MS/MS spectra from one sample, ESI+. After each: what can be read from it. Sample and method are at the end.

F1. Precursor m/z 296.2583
81.0705 = 887 "C6H9+" | 83.0861 = 279 "C6H11+" | 93.0704 = 317 "C7H9+" | 95.0860 = 559 "C7H11+" | 107.0859 = 248 "C8H11+ (loss of C10H23NO2)" | 109.1016 = 412 "C8H13+ (loss of C10H21NO2)" | 121.1015 = 642 | 123.1171 = 399 "C9H15+ (loss of C9H19NO2)" | 135.1170 = 416 "C10H15+ (loss of C8H19NO2)" | 141.1274 = 856 "C9H17O+ (loss of C9H17NO)" | 153.1274 = 292 "C10H17O+ (loss of C8H17NO)" | 183.1381 = 414 "C11H19O2+ (loss of C7H15N)" | 261.2214 = 304 "C18H29O+ (loss of H2O + NH3)" | 279.2319 = 999 "C18H31O2+ (loss of NH3)"
Result: Ion formula C18H34NO2+; adduct and structure open. (p = 1.00). Elutes at 10.2 min.

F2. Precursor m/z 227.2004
81.0705 = 331 "C6H9+ (loss of C8H18O2)" | 83.0861 = 297 "C6H11+ (loss of C8H16O2)" | 85.0654 = 179 "C5H9O+ (loss of C9H18O)" | 93.0704 = 314 "C7H9+ (loss of C7H18O2)" | 95.0860 = 999 "C7H11+ (loss of C7H16O2)" | 107.0860 = 450 "C8H11+ (loss of C6H16O2)" | 109.1016 = 960 "C8H13+ (loss of C6H14O2)" | 121.1015 = 646 | 123.1171 = 416 "C9H15+ (loss of C5H12O2)" | 135.1170 = 605 | 149.1326 = 591 "C11H17+ (loss of C3H10O2)" | 151.1482 = 743 "C11H19+ (loss of C3H8O2)" | 186.1853 = 989 | 191.1795 = 634 "C14H23+ (loss of 2 H2O)"
Result: Ion formula C14H27O2+; adduct and structure open. (p = 1.00). Elutes at 9.7 min.

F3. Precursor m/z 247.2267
85.1017 = 483 "C6H13+ (loss of C8H18O3)" | 89.0603 = 999 | 95.0861 = 207 "C7H11+ (loss of C7H20O3)" | 107.0707 = 635 "C4H11O3+ (loss of C10H20)" | 107.0862 = 153 "C8H11+ (loss of C6H20O3)" | 109.0652 = 114 | 109.1017 = 147 "C8H13+ (loss of C6H18O3)" | 119.0858 = 115 | 121.1015 = 145 | 124.0872 = 541 | 131.0858 = 113 | 135.1172 = 127 "C10H15+ (loss of C4H16O3)" | 173.1328 = 142 | 229.1958 = 116
Result: Ion C14H31O3+, likely [M+H]+ of C14H30O3; structure open. (p = 0.95). Elutes at 10.4 min.
Candidates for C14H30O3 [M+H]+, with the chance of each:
2-(2-decoxyethoxy)ethanol, CCCCCCCCCCOCCOCCO, p=37%
not listed, p=63%

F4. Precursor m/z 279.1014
95.0861 = 21 | 109.1016 = 21 | 145.0284 = 32 | 165.0700 = 33 | 167.0856 = 549 "C13H11+ (loss of C5H4O3)" | 177.0698 = 57 "C14H9+ (loss of C4H6O3)" | 178.0777 = 63 | 179.0856 = 79 "C14H11+ (loss of C4H4O3)" | 195.0805 = 511 "C14H11O+ (loss of C4H4O2)" | 205.0631 = 53 | 219.0571 = 33 | 223.0754 = 999 "C15H11O2+ (loss of C3H4O)" | 233.0598 = 195 "C16H9O2+ (loss of C2H6O)" | 251.0703 = 554 "C16H11O3+ (loss of C2H4)"
Result: Ion C18H15O3+, likely [M+H]+ of C18H14O3; structure open. (p = 0.95). Elutes at 10.2 min.
Candidates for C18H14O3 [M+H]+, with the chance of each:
2-ethoxy-3-phenylnaphthalene-1,4-dione, CCOC1=C(c2ccccc2)C(=O)c2ccccc2C1=O, p=18%
2-ethoxy-6-phenylnaphthalene-1,4-dione, CCOC1=CC(=O)c2cc(-c3ccccc3)ccc2C1=O, p=12%
2-(4-ethoxyphenyl)naphthalene-1,4-dione, CCOc1ccc(C2=CC(=O)c3ccccc3C2=O)cc1, p=5%
2-ethoxy-5-phenylnaphthalene-1,4-dione, CCOC1=CC(=O)c2c(cccc2-c2ccccc2)C1=O, p=3%
not listed, p=62%

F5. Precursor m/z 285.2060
81.0705 = 388 "C6H9+" | 93.0705 = 358 "C7H9+ (loss of C9H20O4)" | 95.0497 = 358 "C6H7O+ (loss of C10H22O3)" | 95.0861 = 415 "C7H11+ (loss of C9H18O4)" | 101.0602 = 475 "C5H9O2+ (loss of C11H20O2)" | 109.1016 = 333 "C8H13+ (loss of C8H16O4)" | 121.1015 = 368 | 133.1014 = 310 "C10H13+ (loss of C6H16O4)" | 183.1382 = 363 "C11H19O2+ (loss of C5H10O2)" | 207.1382 = 434 "C13H19O2+ (loss of C3H10O2)" | 221.1901 = 323 "C15H25O+ (loss of CH2O2 + H2O)" | 225.1487 = 674 "C13H21O3+ (loss of C3H8O)" | 249.1850 = 933 "C16H25O2+ (loss of 2 H2O)" | 267.1956 = 999 "C16H27O3+ (loss of H2O)"
Result: Ion formula C16H29O4+; adduct and structure open. (p = 1.00). Elutes at 9.4 min.

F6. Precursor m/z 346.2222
81.0705 = 262 "C6H9+" | 95.0860 = 452 "C7H11+" | 97.1017 = 200 "C7H13+" | 109.1016 = 360 "C8H13+" | 119.0858 = 215 "C9H11+" | 123.0807 = 346 | 133.1013 = 344 "C10H13+" | 137.0962 = 288 "C9H13O+" | 141.0910 = 268 "C8H13O2+" | 147.1169 = 306 "C11H15+ (loss of C6H17NO6)" | 151.1119 = 198 "C10H15O+ (loss of C7H17NO5)" | 165.1639 = 368 "C12H21+ (loss of C5H11NO6)" | 189.1638 = 999 "C14H21+ (loss of C3H11NO6)" | 207.1744 = 873 "C14H23O+ (loss of C3H9NO5)"
Result: Ion formula C17H32NO6+; adduct and structure open. (p = 0.97). Elutes at 9.8 min.

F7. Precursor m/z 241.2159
81.0705 = 293 "C6H9+ (loss of C9H20O2)" | 83.0862 = 141 "C6H11+ (loss of C9H18O2)" | 85.0654 = 126 "C5H9O+ (loss of C10H20O)" | 93.0704 = 121 "C7H9+ (loss of C8H20O2)" | 95.0861 = 441 "C7H11+ (loss of C8H18O2)" | 107.0860 = 146 "C8H11+ (loss of C7H18O2)" | 109.1016 = 368 "C8H13+ (loss of C7H16O2)" | 121.1014 = 145 | 123.1171 = 151 "C9H15+ (loss of C6H14O2)" | 135.1169 = 191 | 149.1327 = 163 | 200.2010 = 147 | 205.1951 = 123 "C15H25+ (loss of 2 H2O)" | 241.2162 = 999 "C15H29O2+ precursor"
Result: Ion C15H29O2+, likely [M+H]+ of C15H28O2; structure open. (p = 0.88). Elutes at 10.4 min.

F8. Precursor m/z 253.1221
81.0704 = 113 "C6H9+ (loss of C11H8O2)" | 95.0860 = 150 "C7H11+ (loss of C10H6O2)" | 107.0859 = 80 "C8H11+ (loss of C9H6O2)" | 109.1015 = 108 | 119.0857 = 76 "C9H11+ (loss of C8H6O2)" | 121.1015 = 75 | 133.1013 = 90 "C10H13+ (loss of C7H4O2)" | 175.0754 = 859 "C11H11O2+ (loss of C6H6)" | 207.0806 = 97 "C15H11O+ (loss of C2H6O)" | 217.1951 = 80 | 225.1847 = 125 | 235.1118 = 999 "C17H15O+ (loss of H2O)" | 235.1681 = 75 | 253.1221 = 653 "C17H17O2+ precursor"
Result: Ion C17H17O2+, likely [M+H]+ of C17H16O2; structure open. (p = 0.90). Elutes at 9.8 min.

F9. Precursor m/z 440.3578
83.0861 = 30 | 85.1018 = 234 "C6H13+" | 87.0447 = 24 | 89.0603 = 999 "C4H9O2+" | 117.0913 = 29 | 133.0861 = 465 "C6H13O3+" | 177.1122 = 133 "C8H17O4+" | 198.9909 = 27 | 229.2163 = 82 "C14H29O2+" | 239.1488 = 25 | 273.2423 = 28 | 283.1752 = 120 "C12H27O7+ (loss of C10H23N)" | 372.1661 = 39 | 423.3315 = 190 "C22H47O7+ (loss of NH3)"
Result: Ion C22H50NO7+, likely [M+NH4]+ of C22H46O7; structure open. (p = 0.99). Elutes at 10.3 min.
Candidates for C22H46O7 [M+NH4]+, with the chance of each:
CCCCCCCCCCOCCOCCOCCOCCOCCOCCO, p=45%
CC(C)CCCCCCCOCCOCCOCCOCCOCCOCCO, p=6%
not listed, p=49%

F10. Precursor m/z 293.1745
95.0860 = 449 "C7H11+ (loss of C10H14O4)" | 107.0859 = 294 "C8H11+ (loss of C9H14O4)" | 109.1016 = 338 "C8H13+ (loss of C9H12O4)" | 121.1014 = 374 | 149.0962 = 879 "C10H13O+ (loss of C7H12O3)" | 191.1068 = 504 "C12H15O2+ (loss of C5H10O2)" | 201.1637 = 398 "C15H21+ (loss of C2H4O4)" | 219.1744 = 547 "C15H23O+ (loss of C2H2O3)" | 229.1588 = 815 "C16H21O+ (loss of CH2O2 + H2O)" | 237.1485 = 335 "C14H21O3+ (loss of C3H4O)" | 247.1693 = 700 "C16H23O2+ (loss of CH2O2)" | 265.1800 = 707 "C16H25O3+ (loss of CO)" | 275.1645 = 999 "C17H23O3+ (loss of H2O)" | 293.1764 = 486 "C17H25O4+ precursor"
Result: Ion formula C17H25O4+; adduct and structure open. (p = 0.99). Elutes at 10.2 min.

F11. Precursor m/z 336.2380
81.0704 = 22 | 87.0446 = 211 "C4H7O2+" | 95.0860 = 30 | 111.0808 = 37 | 171.1379 = 999 "C10H19O2+ (loss of C6H15NO4)" | 199.1694 = 103 "C12H23O2+ (loss of C4H11NO4)"
Result: Ion C16H34NO6+, likely [M+NH4]+ of C16H30O6; structure open. (p = 0.90). Elutes at 10.1 min.
Candidates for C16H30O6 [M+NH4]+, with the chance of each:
2-[2-(2-acetyloxyethoxy)ethoxy]ethyl octanoate, CCCCCCCC(=O)OCCOCCOCCOC(C)=O, p=43%
not listed, p=57%

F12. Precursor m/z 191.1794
83.0862 = 156 "C6H11+ (loss of C8H12)" | 91.0547 = 167 "C7H7+ (loss of C7H16)" | 93.0704 = 248 "C7H9+ (loss of C7H14)" | 95.0860 = 107 "C7H11+ (loss of C7H12)" | 105.0703 = 148 "C8H9+ (loss of C6H14)" | 107.0859 = 466 "C8H11+ (loss of C6H12)" | 109.1015 = 92 "C8H13+ (loss of C6H10)" | 119.0858 = 271 "C9H11+ (loss of C5H12)" | 121.1015 = 371 | 133.1013 = 124 "C10H13+ (loss of C4H10)" | 135.1170 = 999 "C10H15+ (loss of C4H8)" | 145.1013 = 88 | 149.1327 = 151 "C11H17+ (loss of C3H6)" | 191.1794 = 266 "C14H23+ precursor"
Result: Ion formula C14H23+; adduct and structure open. May be an in-source fragment. (p = 1.00). Elutes at 9.6 min.

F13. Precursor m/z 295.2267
81.0705 = 376 "C6H9+" | 89.0604 = 194 | 93.0704 = 242 "C7H9+" | 95.0861 = 434 "C7H11+" | 105.0341 = 179 "C7H5O+ (loss of C11H26O2)" | 107.0860 = 277 "C8H11+ (loss of C10H20O3)" | 109.1016 = 396 "C8H13+ (loss of C10H18O3)" | 121.1015 = 273 | 123.0807 = 244 | 123.1172 = 250 "C9H15+ (loss of C9H16O3)" | 135.1169 = 179 "C10H15+ (loss of C8H16O3)" | 163.0756 = 240 | 277.2163 = 720 "C18H29O2+ (loss of H2O)" | 295.2271 = 999 "C18H31O3+ precursor"
Result: Ion formula C18H31O3+; adduct and structure open. (p = 1.00). Elutes at 9.9 min.

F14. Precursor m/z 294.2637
85.1018 = 187 "C6H13+" | 89.0603 = 999 | 107.0706 = 56 "C4H11O3+ (loss of C11H25NO)" | 125.9991 = 22 | 133.0861 = 307 | 151.0966 = 759 "C6H15O4+ (loss of C9H21N)" | 171.1380 = 41 | 215.2005 = 26 | 277.2379 = 274 "C15H33O4+ (loss of NH3)"
Result: Ion C15H36NO4+, likely [M+NH4]+ of C15H32O4; structure open. (p = 0.99). Elutes at 10.0 min.
Candidates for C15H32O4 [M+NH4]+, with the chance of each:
2-[2-(2-nonoxyethoxy)ethoxy]ethanol, CCCCCCCCCOCCOCCOCCO, p=45%
2-[2-[2-(7-methyloctoxy)ethoxy]ethoxy]ethanol, CC(C)CCCCCCOCCOCCOCCO, p=4%
not listed, p=51%

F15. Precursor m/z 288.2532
81.0705 = 27 "C6H9+" | 83.0862 = 26 "C6H11+" | 88.0763 = 506 "C4H10NO+" | 95.0860 = 52 "C7H11+ (loss of C9H23NO3)" | 106.0867 = 999 "C4H12NO2+ (loss of C12H22O)" | 109.1017 = 38 "C8H13+ (loss of C8H21NO3)" | 121.1013 = 20 | 135.1171 = 34 | 227.2006 = 267 "C14H27O2+ (loss of C2H7NO)" | 270.2428 = 40 "C16H32NO2+ (loss of H2O)" | 270.2788 = 23 | 288.2543 = 144 "C16H34NO3+ precursor"
Result: C16H33NO3, seen as [M+H]+. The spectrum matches Lauryl diethanolamide, CCCCCCCCCCCC(=O)N(CCO)CCO (MSI level 2). Branching and double-bond position are not determined by this spectrum. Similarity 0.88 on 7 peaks. Elutes at 9.7 min.

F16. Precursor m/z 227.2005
81.0705 = 388 "C6H9+ (loss of C8H18O2)" | 83.0862 = 182 "C6H11+ (loss of C8H16O2)" | 93.0704 = 205 "C7H9+ (loss of C7H18O2)" | 95.0860 = 689 "C7H11+ (loss of C7H16O2)" | 100.1126 = 145 | 107.0860 = 321 "C8H11+ (loss of C6H16O2)" | 109.1016 = 480 "C8H13+ (loss of C6H14O2)" | 121.1014 = 337 | 135.1170 = 312 | 149.0963 = 300 | 149.1326 = 169 "C11H17+ (loss of C3H10O2)" | 191.1794 = 211 "C14H23+ (loss of 2 H2O)" | 195.1017 = 230 | 227.2003 = 999 "C14H27O2+ precursor"
Result: Ion formula C14H27O2+; adduct and structure open. (p = 1.00). Elutes at 10.0 min.

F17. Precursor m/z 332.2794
81.0705 = 73 "C6H9+" | 83.0861 = 165 "C6H11+" | 93.0704 = 159 "C7H9+" | 95.0861 = 457 "C7H11+" | 97.0653 = 107 "C6H9O+" | 107.0860 = 322 "C8H11+" | 109.1016 = 286 "C8H13+" | 121.1015 = 262 | 135.1170 = 999 "C10H15+ (loss of C8H23NO4)" | 149.1327 = 130 "C11H17+ (loss of C7H21NO4)" | 153.1275 = 232 "C10H17O+ (loss of C8H21NO3)" | 191.1796 = 304 | 209.1904 = 70 | 270.2791 = 149 "C17H36NO+ (loss of CH2O3)"
Result: Ion formula C18H38NO4+; adduct and structure open. (p = 0.98). Elutes at 9.6 min.

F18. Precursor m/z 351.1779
81.0705 = 399 "C6H9+" | 93.0707 = 246 "C7H9+" | 95.0861 = 521 "C7H11+" | 105.0702 = 255 "C8H9+" | 107.0859 = 337 "C8H11+" | 109.1015 = 442 "C8H13+" | 119.0858 = 300 "C9H11+" | 121.1014 = 357 | 123.0805 = 387 | 133.1016 = 263 "C10H13+" | 137.0959 = 239 "C9H13O+" | 307.1883 = 479 "C16H28NaO4+ (loss of CO2)" | 333.2426 = 238 | 351.1784 = 999 "C17H28NaO6+ precursor"
Result: Ion C17H28NaO6+, likely [M+Na]+ of C17H28O6; structure open. (p = 0.96). Elutes at 9.8 min.

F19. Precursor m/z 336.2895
81.0706 = 32 "C6H9+" | 93.0702 = 14 | 95.0860 = 14 | 98.0969 = 515 "C6H12N+" | 109.1015 = 18 | 116.1073 = 500 "C6H14NO+" | 119.0857 = 14 | 135.0805 = 16 | 149.0963 = 15 | 149.1323 = 12 | 261.2225 = 14 | 318.2162 = 13 | 318.2794 = 76 "C21H36NO+ (loss of H2O)" | 336.2899 = 999 "C21H38NO2+ precursor"
Result: Ion C21H38NO2+, likely [M+H]+ of C21H37NO2; structure open. (p = 0.95). Elutes at 9.8 min.

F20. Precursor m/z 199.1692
81.0705 = 330 "C6H9+ (loss of C6H14O2)" | 83.0861 = 352 "C6H11+ (loss of C6H12O2)" | 93.0704 = 300 "C7H9+ (loss of C5H14O2)" | 95.0860 = 329 "C7H11+ (loss of C5H12O2)" | 97.0652 = 227 "C6H9O+ (loss of C6H14O)" | 97.1016 = 293 "C7H13+ (loss of C5H10O2)" | 107.0859 = 409 "C8H11+ (loss of C4H12O2)" | 121.1014 = 356 | 135.0805 = 217 | 135.1171 = 179 "C10H15+ (loss of C2H8O2)" | 153.0912 = 188 | 163.1480 = 362 "C12H19+ (loss of 2 H2O)" | 181.1582 = 178 | 199.1688 = 999 "C12H23O2+ precursor"
Result: Ion C12H23O2+, likely [M+H]+ of C12H22O2; structure open. (p = 1.00). Elutes at 10.1 min.

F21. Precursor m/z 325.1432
127.0756 = 134 "C7H11O2+ (loss of C13H10O2)" | 129.0701 = 82 "C10H9+ (loss of C10H12O4)" | 167.0855 = 529 "C13H11+ (loss of C7H10O4)" | 178.0777 = 114 "C14H10+•" | 179.0857 = 364 "C14H11+ (loss of C6H10O4)" | 179.1066 = 88 "C11H15O2+ (loss of C9H6O2)" | 195.0805 = 459 "C14H11O+ (loss of C6H10O3)" | 205.0646 = 374 "C15H9O+ (loss of C5H12O3)" | 223.0754 = 999 "C15H11O2+ (loss of C5H10O2)" | 233.0597 = 948 | 251.0702 = 503 "C16H11O3+ (loss of C4H10O)" | 251.1066 = 439 "C17H15O2+ (loss of C3H6O2)" | 275.1642 = 127 | 307.1899 = 162
Result: Ion C20H21O4+, likely [M+H]+ of C20H20O4; structure open. (p = 0.94). Elutes at 10.3 min.
Candidates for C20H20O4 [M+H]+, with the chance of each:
diethyl (E)-2,3-diphenylbut-2-enedioate, CCOC(=O)C(=C(C(=O)OCC)c1ccccc1)c1ccccc1, p=34%
not listed, p=66%

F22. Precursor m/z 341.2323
81.0706 = 91 "C6H9+" | 91.0546 = 48 "C7H7+" | 93.0703 = 74 "C7H9+" | 95.0861 = 86 "C7H11+" | 99.0444 = 47 "C5H7O2+" | 109.0652 = 74 "C7H9O+" | 109.1015 = 89 "C8H13+" | 121.0650 = 409 "C8H9O+" | 121.1013 = 72 | 137.0598 = 225 "C8H9O2+" | 147.0806 = 56 "C10H11O+ (loss of C9H22O4)" | 149.0962 = 999 "C10H13O+ (loss of C9H20O4)" | 305.2112 = 188 "C19H29O3+ (loss of 2 H2O)" | 323.2220 = 70 "C19H31O4+ (loss of H2O)"
Result: Ion C19H33O5+, likely [M+H]+ of C19H32O5; structure open. (p = 0.76). Elutes at 9.7 min.

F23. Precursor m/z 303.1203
81.0705 = 130 "C6H9+" | 93.0705 = 72 "C7H9+" | 95.0860 = 139 "C7H11+" | 100.0761 = 103 | 107.0859 = 116 "C8H11+ (loss of C7H9NaO5)" | 109.1017 = 128 "C8H13+ (loss of C7H7NaO5)" | 119.0858 = 85 "C9H11+ (loss of C6H9NaO5)" | 121.1015 = 98 | 123.1169 = 70 "C9H15+ (loss of C6H5NaO5)" | 133.1013 = 94 "C10H13+ (loss of C5H7NaO5)" | 147.1170 = 59 "C11H15+ (loss of C4H5NaO5)" | 250.1877 = 117 | 268.1988 = 133 | 303.1208 = 999 "C15H20NaO5+ precursor"
Result: Ion formula C15H20NaO5+; adduct and structure open. (p = 0.90). Elutes at 9.5 min.

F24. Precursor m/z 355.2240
81.0705 = 55 "C6H9+" | 83.0861 = 215 "C6H11+" | 95.0860 = 80 "C7H11+" | 98.9846 = 315 "H4O4P+" | 101.0965 = 234 "C6H13O+" | 109.1015 = 124 "C8H13+" | 123.1171 = 45 "C9H15+" | 125.0000 = 69 "C2H6O4P+" | 143.0104 = 168 "C2H8O5P+" | 151.1479 = 35 | 199.0730 = 999 "C6H16O5P+ (loss of C10H20O)" | 255.1356 = 228 "C10H24O5P+ (loss of C6H12O)" | 299.1618 = 107 "C12H28O6P+ (loss of C4H8)" | 355.2245 = 98 "C16H36O6P+ precursor"
Result: Ion C16H36O6P+, likely [M+H]+ of C16H35O6P; structure open. (p = 0.98). Elutes at 10.3 min.
Candidates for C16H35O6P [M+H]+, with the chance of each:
CCCCOCCOP(=O)(OCCCC)OCCOCCCC (in silico), p=22%
not listed, p=78%

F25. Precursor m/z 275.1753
85.1018 = 210 "C6H13+ (loss of C10H10N2O2)" | 95.0860 = 25 | 98.0242 = 999 "C4H4NO2+ (loss of C12H19N)" | 102.1282 = 66 "C6H16N+ (loss of C10H7NO2)" | 109.0652 = 28 | 146.0601 = 32 | 155.0703 = 42 | 174.0550 = 186 "C10H8NO2+ (loss of C6H15N)" | 182.1177 = 837 "C10H16NO2+ (loss of C6H7N)" | 183.1016 = 35 | 207.1151 = 30
Result: Ion C16H23N2O2+, likely [M+H]+ of C16H22N2O2; structure open. Class: Benzene and substituted derivatives. (p = 0.96). Elutes at 9.6 min.

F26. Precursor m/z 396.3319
83.0861 = 77 "C6H11+" | 85.1018 = 388 "C6H13+" | 89.0603 = 999 "C4H9O2+" | 95.0862 = 46 "C7H11+" | 99.1174 = 36 | 107.0861 = 39 | 109.1017 = 43 "C8H13+" | 133.0861 = 722 "C6H13O3+" | 151.0966 = 68 "C6H15O4+" | 177.1122 = 147 "C8H17O4+" | 195.1225 = 55 "C8H19O5+" | 239.1492 = 430 "C10H23O6+ (loss of C10H23N)" | 273.2434 = 36 | 379.3056 = 471 "C20H43O6+ (loss of NH3)"
Result: Ion C20H46NO6+, likely [M+NH4]+ of C20H42O6; structure open. Class: Organooxygen compounds. (p = 0.95). Elutes at 10.1 min.
Candidates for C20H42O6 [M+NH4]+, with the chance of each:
2-[2-[2-[2-(2-decoxyethoxy)ethoxy]ethoxy]ethoxy]ethanol, CCCCCCCCCCOCCOCCOCCOCCOCCO, p=52%
CCCCC(C)CCCCOCCOCCOCCOCCOCCO, p=6%
CCCCCCC(C)CCOCCOCCOCCOCCOCCO, p=5%
CC(C)CCCCCCCOCCOCCOCCOCCOCCO, p=4%
CCCCCC(C)CCCOCCOCCOCCOCCOCCO, p=4%
not listed, p=29%

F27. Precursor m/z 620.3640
97.1017 = 266 "C7H13+" | 107.0858 = 109 "C8H11+" | 125.0963 = 460 "C8H13O+" | 153.0910 = 176 "C9H13O2+" | 171.1016 = 187 "C9H15O3+" | 189.1122 = 358 "C9H17O4+" | 227.1278 = 999 "C12H19O4+" | 245.1387 = 99 "C12H21O5+" | 379.2113 = 85 | 397.2222 = 513 "C21H33O7+" | 415.2329 = 643 "C21H35O8+" | 549.3059 = 98 "C30H45O9+ (loss of H9NO3)" | 567.3171 = 179 "C30H47O10+ (loss of 2 H2O + NH3)" | 585.3264 = 152
Result: Best ion formula, uncertain: C30H54NO12+. Elutes at 9.6 min.

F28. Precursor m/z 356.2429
149.0962 = 320 "C10H13O+" | 191.1068 = 225 "C12H15O2+ (loss of C7H19NO3)" | 201.1635 = 192 | 209.1173 = 595 "C12H17O3+ (loss of C7H17NO2)" | 229.1588 = 437 "C16H21O+ (loss of C3H13NO4)" | 237.1121 = 724 | 247.1693 = 309 "C16H23O2+ (loss of C3H11NO3)" | 257.1537 = 221 "C17H21O2+ (loss of C2H13NO3)" | 275.1641 = 874 "C17H23O3+ (loss of C2H11NO2)" | 283.1538 = 186 | 293.1752 = 686 "C17H25O4+ (loss of C2H9NO)" | 293.2115 = 999 "C18H29O3+ (loss of CH5NO2)" | 311.1854 = 161 "C17H27O5+ (loss of C2H7N)" | 339.2164 = 508
Result: Ion C19H34NO5+, likely [M+NH4]+ of C19H30O5; structure open. (p = 0.95). Elutes at 10.3 min.

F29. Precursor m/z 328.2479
81.0705 = 74 "C6H9+" | 95.0861 = 145 "C7H11+" | 109.1016 = 147 "C8H13+" | 121.1016 = 76 | 135.1172 = 67 "C10H15+ (loss of C8H19NO4)" | 139.0754 = 62 "C8H11O2+ (loss of C10H23NO2)" | 149.1324 = 80 "C11H17+ (loss of C7H17NO4)" | 151.1480 = 72 "C11H19+ (loss of C7H15NO4)" | 195.1380 = 999 "C12H19O2+ (loss of C6H15NO2)" | 255.1591 = 571 "C14H23O4+ (loss of C4H11N)" | 275.2371 = 71 | 293.2474 = 296 | 311.2231 = 256 "C18H31O4+ (loss of NH3)" | 311.2590 = 62
Result: Ion formula C18H34NO4+; adduct and structure open. (p = 0.99). Elutes at 10.6 min.

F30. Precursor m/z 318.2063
105.0339 = 75 "C7H5O+" | 132.0809 = 38 | 144.0809 = 204 "C10H10N+ (loss of C9H18O3)" | 176.0707 = 43 "C10H10NO2+ (loss of C9H18O)" | 188.0707 = 683 "C11H10NO2+ (loss of C8H18O)" | 206.0813 = 999 "C11H12NO3+ (loss of C8H16)" | 300.1963 = 27 | 318.2063 = 923 "C19H28NO3+ precursor"
Result: Ion formula C19H28NO3+; adduct and structure open. (p = 1.00). Elutes at 10.5 min.

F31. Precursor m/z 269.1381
83.0485 = 160 "C5H7O+ (loss of C9H14O4)" | 101.0225 = 399 | 107.0859 = 165 "C8H11+ (loss of C6H10O5)" | 121.1014 = 204 | 129.0548 = 235 "C6H9O3+ (loss of C8H12O2)" | 133.1013 = 166 "C10H13+ (loss of C4H8O5)" | 139.0390 = 153 "C7H7O3+ (loss of C7H14O2)" | 149.0961 = 496 "C10H13O+ (loss of C4H8O4)" | 167.0339 = 415 "C8H7O4+ (loss of C6H14O)" | 177.0910 = 340 "C11H13O2+ (loss of C3H8O3)" | 195.1016 = 938 "C11H15O3+ (loss of C3H6O2)" | 205.0860 = 190 "C12H13O3+ (loss of C2H8O2)" | 223.0965 = 999 "C12H15O4+ (loss of C2H6O)" | 251.2005 = 345
Result: Ion formula C14H21O5+; adduct and structure open. (p = 0.90). Elutes at 10.1 min.
Candidates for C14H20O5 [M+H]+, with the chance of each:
5-(3-ethoxycarbonylcyclopent-2-en-1-yl)-3-oxohexanoic acid, CCOC(=O)C1=CC(C(C)CC(=O)CC(=O)O)CC1, p=15%
not listed, p=85%

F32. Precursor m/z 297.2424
81.0705 = 800 "C6H9+" | 83.0862 = 324 "C6H11+" | 93.0704 = 363 "C7H9+" | 95.0860 = 999 "C7H11+" | 107.0859 = 523 "C8H11+ (loss of C10H22O3)" | 109.1016 = 698 "C8H13+ (loss of C10H20O3)" | 121.1015 = 472 | 123.1171 = 279 "C9H15+ (loss of C9H18O3)" | 133.1014 = 244 "C10H13+ (loss of C8H20O3)" | 135.1169 = 564 "C10H15+ (loss of C8H18O3)" | 149.1328 = 214 "C11H17+ (loss of C7H16O3)" | 261.2216 = 309 "C18H29O+ (loss of 2 H2O)" | 279.2325 = 962 "C18H31O2+ (loss of H2O)" | 297.2428 = 302 "C18H33O3+ precursor"
Result: Ion formula C18H33O3+; adduct and structure open. (p = 1.00). Elutes at 9.6 min.

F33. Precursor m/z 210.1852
83.0862 = 194 "C6H11+ (loss of C7H13NO)" | 95.0860 = 15 | 128.1072 = 711 "C7H14NO+ (loss of C6H10)" | 210.1853 = 999 "C13H24NO+ precursor"
Result: Ion formula C13H24NO+; adduct and structure open. (p = 1.00). Elutes at 9.7 min.

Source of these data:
Source given for the study: Lingulodinium
MS platform: Q Exactive
Study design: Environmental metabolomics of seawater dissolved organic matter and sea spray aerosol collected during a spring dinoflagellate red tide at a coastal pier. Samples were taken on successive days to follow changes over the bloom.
Sample metadata: setting: coastal pier, red tide bloom; method: positive mode; material: sea spray aerosol (PPL extracted)
Title: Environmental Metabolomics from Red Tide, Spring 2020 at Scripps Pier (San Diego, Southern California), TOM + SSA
Tags: DOM, TOM, Environmental Metabolomics, Sea Spray Aerosols, Red Tide, Dinoflagelate
Accession: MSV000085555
